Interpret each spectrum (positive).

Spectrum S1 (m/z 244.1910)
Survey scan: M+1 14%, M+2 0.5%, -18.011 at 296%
55.0546  237 "C4H7+"
67.0544  227 "C5H7+"
69.0700  330 "C5H9+"
81.0700  617 "C6H9+"
83.0856  760 "C6H11+"
95.0856  402 "C7H11+"
97.1012  659 "C7H13+"
107.0855  320 "C8H11+"
121.1013  381 "C9H13+"
163.1481  1000 "C12H19+"
181.1588  794 "C12H21O+"
209.1535  315 "C13H21O2+"
226.1803  469 "C13H24NO2+"
244.1907  247 "C13H26NO3+ precursor"
What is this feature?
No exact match. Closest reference: Brassylic acid, O=C(O)CCCCCCCCCCCC(=O)O ([M+H]+ 245.1747), shifted by -0.9840 (+HN -O). Likely C13H25NO3, observed as [M+H]+. Probably O replaced by NH (such as acid to amide); the site is not known. The scaffold is a hypothesis. Observed at 0.9 min. Collision energy 30.

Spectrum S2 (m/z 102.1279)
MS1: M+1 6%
56.0498  9
58.0654  77 "C3H8N+"
72.0809  38 "C4H10N+"
74.0965  179 "C4H12N+"
102.1278  1000 "C6H16N+ precursor"
Which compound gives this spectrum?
C6H16N+; most likely C6H15N as [M+H]+. No structure assigned. Likely class: Organonitrogen compounds. Observed at 0.9 min. Collision energy 30.
Structure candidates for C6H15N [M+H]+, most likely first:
Triethylamine, CCN(CC)CC, p=0.45
not listed, p=0.55

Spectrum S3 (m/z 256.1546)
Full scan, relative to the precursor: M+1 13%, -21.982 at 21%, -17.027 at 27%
95.0854  164 "C7H11+"
97.1012  100 "C7H13+"
109.0650  230 "C7H9O+"
111.0442  117 "C6H7O2+"
111.0806  164 "C7H11O+"
119.0856  135 "C9H11+"
121.1015  98 "C9H13+"
123.0807  252 "C8H11O+"
147.0805  718 "C10H11O+"
161.0962  118 "C11H13O+"
165.0912  201 "C10H13O2+"
189.0912  438 "C12H13O2+"
207.1015  1000 "C12H15O3+"
239.1273  153 "C13H19O4+"
Which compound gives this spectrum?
The ion is C13H22NO4+. Observed at 1.0 min. Collision energy 30.

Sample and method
Organism: Arabidopsis thaliana
Instrument: Thermo Q Exactive HF hybrid Orbitrap
Method: HILIC amide, positive mode
Material: plant tissue
Study: Arabidopsis Nit1 knockout metabolomics
